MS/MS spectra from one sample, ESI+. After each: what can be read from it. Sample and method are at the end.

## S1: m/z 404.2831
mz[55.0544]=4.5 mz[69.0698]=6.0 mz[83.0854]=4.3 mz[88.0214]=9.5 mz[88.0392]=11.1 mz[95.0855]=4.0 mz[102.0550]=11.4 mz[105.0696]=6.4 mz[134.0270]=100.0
Precursor ion composition C21H42NO4S+; no structure assigned. Elutes at 451 s.
Peak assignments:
55.0544 = C4H7+
69.0698 = C5H9+
83.0854 = C6H11+
88.0214 = C3H6NS+
88.0392 = C3H6NO2+
95.0855 = C7H11+
102.0550 = C4H8NO2+
105.0696 = C8H9+
134.0270 = C4H8NO2S+

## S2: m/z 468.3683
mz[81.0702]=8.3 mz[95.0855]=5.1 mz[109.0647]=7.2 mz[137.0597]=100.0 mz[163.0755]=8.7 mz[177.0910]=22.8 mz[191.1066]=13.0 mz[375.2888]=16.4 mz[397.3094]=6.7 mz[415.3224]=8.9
The ion is C27H50NO5+. Estimated probability 0.92. Elutes at 458 s.
Peak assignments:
81.0702 = C6H9+
95.0855 = C7H11+
109.0647 = C7H9O+
137.0597 = C8H9O2+
163.0755 = C10H11O2+
177.0910 = C11H13O2+
191.1066 = C12H15O2+
375.2888 = C24H39O3+
397.3094 = C27H41O2+
415.3224 = C27H43O3+

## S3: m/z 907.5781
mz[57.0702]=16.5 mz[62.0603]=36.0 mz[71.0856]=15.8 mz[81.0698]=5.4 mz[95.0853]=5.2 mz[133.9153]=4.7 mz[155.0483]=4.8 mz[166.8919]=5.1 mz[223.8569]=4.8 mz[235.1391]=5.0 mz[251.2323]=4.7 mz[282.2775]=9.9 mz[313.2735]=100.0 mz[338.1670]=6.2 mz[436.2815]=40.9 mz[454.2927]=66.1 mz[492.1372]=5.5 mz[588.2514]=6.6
The ion is C42H89N2O14P2+. Likely class: Glycerophospholipids. Estimated probability 0.99. Elutes at 460 s.
Peak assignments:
57.0702 = C4H9+
62.0603 = C2H8NO+
71.0856 = C5H11+
81.0698 = C6H9+
95.0853 = C7H11+
155.0483 = C11H7O+
313.2735 = C19H37O3+
436.2815 = C21H43NO6P+
588.2514 = C20H48NO14P2+

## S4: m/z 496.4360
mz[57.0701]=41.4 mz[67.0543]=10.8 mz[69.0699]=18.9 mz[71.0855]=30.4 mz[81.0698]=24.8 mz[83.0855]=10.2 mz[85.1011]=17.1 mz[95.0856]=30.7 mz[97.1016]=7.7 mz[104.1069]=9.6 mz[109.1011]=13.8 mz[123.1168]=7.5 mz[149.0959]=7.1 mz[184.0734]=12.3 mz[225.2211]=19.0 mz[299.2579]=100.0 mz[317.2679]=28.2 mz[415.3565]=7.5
Level 4: C30H58NO4+. Elutes at 467 s.
Peak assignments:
57.0701 = C4H9+
67.0543 = C5H7+
69.0699 = C5H9+
71.0855 = C5H11+
81.0698 = C6H9+
83.0855 = C6H11+
85.1011 = C6H13+
95.0856 = C7H11+
97.1016 = C7H13+
104.1069 = C5H14NO+
109.1011 = C8H13+
123.1168 = C9H15+
149.0959 = C10H13O+
184.0734 = C9H12O4+•
225.2211 = C15H29O+
299.2579 = C18H35O3+
317.2679 = C18H37O4+
415.3565 = C28H47O2+

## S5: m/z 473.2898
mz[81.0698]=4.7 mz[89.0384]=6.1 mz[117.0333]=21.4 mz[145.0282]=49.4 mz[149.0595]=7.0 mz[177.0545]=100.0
The ion is C28H41O6+. Estimated probability 0.99. Elutes at 485 s.
Peak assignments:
81.0698 = C6H9+
89.0384 = C7H5+
117.0333 = C8H5O+
145.0282 = C9H5O2+
149.0595 = C9H9O2+
177.0545 = C10H9O3+

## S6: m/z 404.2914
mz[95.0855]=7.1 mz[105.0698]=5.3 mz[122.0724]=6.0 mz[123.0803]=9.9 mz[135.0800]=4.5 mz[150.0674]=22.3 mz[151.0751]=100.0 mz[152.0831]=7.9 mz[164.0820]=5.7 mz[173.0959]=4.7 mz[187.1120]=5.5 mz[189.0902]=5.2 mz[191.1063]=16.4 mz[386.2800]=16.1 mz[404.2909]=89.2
Best formula C23H37N3O3 as [M+H]+; not identified further. Elutes at 494 s.
Peak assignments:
95.0855 = C7H11+
105.0698 = C8H9+
123.0803 = C8H11O+
135.0800 = C9H11O+
150.0674 = C9H10O2+•
151.0751 = C9H11O2+
164.0820 = C8H10N3O+
173.0959 = C12H13O+
187.1120 = C13H15O+
189.0902 = C12H13O2+
191.1063 = C12H15O2+
386.2800 = C23H36N3O2+
404.2909 = C23H38N3O3+ precursor

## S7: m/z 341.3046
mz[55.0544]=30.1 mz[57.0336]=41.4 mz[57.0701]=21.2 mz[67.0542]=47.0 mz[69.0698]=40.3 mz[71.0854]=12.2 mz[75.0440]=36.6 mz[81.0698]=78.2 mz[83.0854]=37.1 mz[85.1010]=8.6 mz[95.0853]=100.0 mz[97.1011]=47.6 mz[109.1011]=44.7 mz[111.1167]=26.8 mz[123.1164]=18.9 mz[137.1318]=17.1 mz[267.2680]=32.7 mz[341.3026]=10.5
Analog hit: MG 18:1 | [M+H-H2O]+ | delta +2.0157 | +H2. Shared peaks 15, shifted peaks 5. That gives C21H41O3+. Likely change: two more hydrogens (a reduced form). The link is tentative. Elutes at 499 s.
Peak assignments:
55.0544 = C4H7+
57.0336 = C3H5O+
57.0701 = C4H9+
67.0542 = C5H7+
69.0698 = C5H9+
71.0854 = C5H11+
81.0698 = C6H9+
83.0854 = C6H11+
85.1010 = C6H13+
95.0853 = C7H11+
97.1011 = C7H13+
109.1011 = C8H13+
111.1167 = C8H15+
123.1164 = C9H15+
137.1318 = C10H17+
267.2680 = C18H35O+
341.3026 = C21H41O3+ precursor

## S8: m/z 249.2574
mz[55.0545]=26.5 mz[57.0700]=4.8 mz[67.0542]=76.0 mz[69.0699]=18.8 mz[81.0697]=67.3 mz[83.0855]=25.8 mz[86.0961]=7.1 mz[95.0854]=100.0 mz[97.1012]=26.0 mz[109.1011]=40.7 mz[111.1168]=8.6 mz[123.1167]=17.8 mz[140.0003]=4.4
The ion is C18H33+. Estimated probability 1.00. Elutes at 500 s.
Peak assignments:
55.0545 = C4H7+
57.0700 = C4H9+
67.0542 = C5H7+
69.0699 = C5H9+
81.0697 = C6H9+
83.0855 = C6H11+
95.0854 = C7H11+
97.1012 = C7H13+
109.1011 = C8H13+
111.1168 = C8H15+
123.1167 = C9H15+

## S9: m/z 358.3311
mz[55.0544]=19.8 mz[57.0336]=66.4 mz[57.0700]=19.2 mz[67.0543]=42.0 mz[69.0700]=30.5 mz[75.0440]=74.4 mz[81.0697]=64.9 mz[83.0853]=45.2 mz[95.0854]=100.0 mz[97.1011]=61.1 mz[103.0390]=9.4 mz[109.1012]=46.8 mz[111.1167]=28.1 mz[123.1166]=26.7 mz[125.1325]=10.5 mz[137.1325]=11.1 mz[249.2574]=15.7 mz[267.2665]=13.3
Likely formula C21H40O3 ([M+NH4]+, ion C21H44NO3+). Estimated probability 0.92. Elutes at 502 s.
Peak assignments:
55.0544 = C4H7+
57.0336 = C3H5O+
57.0700 = C4H9+
67.0543 = C5H7+
69.0700 = C5H9+
75.0440 = C3H7O2+
81.0697 = C6H9+
83.0853 = C6H11+
95.0854 = C7H11+
97.1011 = C7H13+
103.0390 = C4H7O3+
109.1012 = C8H13+
111.1167 = C8H15+
123.1166 = C9H15+
125.1325 = C9H17+
137.1325 = C10H17+
249.2574 = C18H33+

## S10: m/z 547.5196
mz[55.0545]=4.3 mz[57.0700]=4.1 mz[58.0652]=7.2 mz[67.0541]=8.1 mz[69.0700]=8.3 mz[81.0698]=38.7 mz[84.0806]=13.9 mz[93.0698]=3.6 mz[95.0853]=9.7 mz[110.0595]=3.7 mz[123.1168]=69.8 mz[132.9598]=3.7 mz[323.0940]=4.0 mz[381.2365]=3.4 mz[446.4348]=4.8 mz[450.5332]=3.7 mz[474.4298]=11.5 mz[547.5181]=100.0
The ion is C35H67N2O2+. Estimated probability 0.94. Elutes at 505 s.
Peak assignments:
55.0545 = C4H7+
57.0700 = C4H9+
58.0652 = C3H8N+
67.0541 = C5H7+
69.0700 = C5H9+
81.0698 = C6H9+
84.0806 = C5H10N+
93.0698 = C7H9+
95.0853 = C7H11+
110.0595 = C6H8NO+
123.1168 = C9H15+
446.4348 = C30H56NO+
474.4298 = C31H56NO2+
547.5181 = C35H67N2O2+ precursor

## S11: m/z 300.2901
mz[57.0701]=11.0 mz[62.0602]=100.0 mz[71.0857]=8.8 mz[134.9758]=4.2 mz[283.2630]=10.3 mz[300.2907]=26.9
N-acylethanolamine; NAE 16:0; C18H37NO2; [M+H]+. The spectrum gives chain length, not branching or attachment site. Elutes at 505 s.
Peak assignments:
57.0701 = C4H9+
62.0602 = C2H8NO+
71.0857 = C5H11+
283.2630 = C18H35O2+
300.2907 = C18H38NO2+ precursor

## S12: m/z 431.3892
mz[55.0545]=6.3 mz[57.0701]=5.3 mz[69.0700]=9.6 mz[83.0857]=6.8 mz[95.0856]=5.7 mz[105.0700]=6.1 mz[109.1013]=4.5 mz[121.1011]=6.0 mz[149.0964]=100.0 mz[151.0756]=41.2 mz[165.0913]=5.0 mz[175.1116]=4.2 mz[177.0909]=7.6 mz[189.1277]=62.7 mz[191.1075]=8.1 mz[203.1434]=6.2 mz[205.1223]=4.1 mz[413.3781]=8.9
The ion is C29H51O2+. Likely class: Prenol lipids. Estimated probability 1.00. Elutes at 515 s.
Peak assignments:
55.0545 = C4H7+
57.0701 = C4H9+
69.0700 = C5H9+
83.0857 = C6H11+
95.0856 = C7H11+
105.0700 = C8H9+
109.1013 = C8H13+
121.1011 = C9H13+
149.0964 = C10H13O+
151.0756 = C9H11O2+
165.0913 = C10H13O2+
175.1116 = C12H15O+
177.0909 = C11H13O2+
189.1277 = C13H17O+
191.1075 = C12H15O2+
203.1434 = C14H19O+
205.1223 = C13H17O2+
413.3781 = C29H49O+

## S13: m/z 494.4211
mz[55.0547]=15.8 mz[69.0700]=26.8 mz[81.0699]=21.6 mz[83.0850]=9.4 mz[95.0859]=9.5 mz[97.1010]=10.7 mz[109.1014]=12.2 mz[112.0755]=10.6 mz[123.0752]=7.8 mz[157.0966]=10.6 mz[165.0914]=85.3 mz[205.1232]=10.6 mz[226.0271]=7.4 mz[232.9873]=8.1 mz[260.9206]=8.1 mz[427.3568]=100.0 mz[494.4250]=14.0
Likely formula C30H52O4 ([M+NH4]+, ion C30H56NO4+). Estimated probability 0.92. Elutes at 530 s.
Peak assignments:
55.0547 = C4H7+
69.0700 = C5H9+
81.0699 = C6H9+
83.0850 = C6H11+
95.0859 = C7H11+
97.1010 = C7H13+
109.1014 = C8H13+
165.0914 = C10H13O2+
205.1232 = C13H17O2+
427.3568 = C29H47O2+
494.4250 = C30H56NO4+ precursor

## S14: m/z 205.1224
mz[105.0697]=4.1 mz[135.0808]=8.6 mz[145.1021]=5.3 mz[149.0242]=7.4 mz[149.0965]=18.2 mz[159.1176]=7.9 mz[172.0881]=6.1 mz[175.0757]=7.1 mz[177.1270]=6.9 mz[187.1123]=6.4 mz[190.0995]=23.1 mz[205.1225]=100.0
The ion is C13H17O2+. Estimated probability 1.00. Elutes at 530 s.
Peak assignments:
105.0697 = C8H9+
135.0808 = C9H11O+
149.0965 = C10H13O+
159.1176 = C12H15+
172.0881 = C12H12O+•
175.0757 = C11H11O2+
177.1270 = C12H17O+
187.1123 = C13H15O+
190.0995 = C12H14O2+•
205.1225 = C13H17O2+ precursor

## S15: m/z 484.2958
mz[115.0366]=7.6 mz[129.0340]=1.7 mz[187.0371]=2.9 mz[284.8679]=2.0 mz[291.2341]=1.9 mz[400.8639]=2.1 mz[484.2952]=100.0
No annotation. Elutes at 535 s.

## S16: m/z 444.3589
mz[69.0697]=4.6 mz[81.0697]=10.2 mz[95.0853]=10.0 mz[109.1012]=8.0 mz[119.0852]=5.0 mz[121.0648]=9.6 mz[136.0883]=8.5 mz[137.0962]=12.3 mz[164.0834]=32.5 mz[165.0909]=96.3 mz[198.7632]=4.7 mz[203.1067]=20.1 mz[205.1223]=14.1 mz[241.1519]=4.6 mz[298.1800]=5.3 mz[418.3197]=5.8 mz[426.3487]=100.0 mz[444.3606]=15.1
Level 4: C27H45N3O2 | [M+H]+. Elutes at 555 s.
Peak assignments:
69.0697 = C5H9+
81.0697 = C6H9+
95.0853 = C7H11+
109.1012 = C8H13+
119.0852 = C9H11+
121.0648 = C8H9O+
137.0962 = C9H13O+
164.0834 = C10H12O2+•
165.0909 = C10H13O2+
203.1067 = C13H15O2+
205.1223 = C13H17O2+
426.3487 = C27H44N3O+
444.3606 = C27H46N3O2+ precursor

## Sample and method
Organism: Mus musculus
MS platform: Q Exactive
Dataset: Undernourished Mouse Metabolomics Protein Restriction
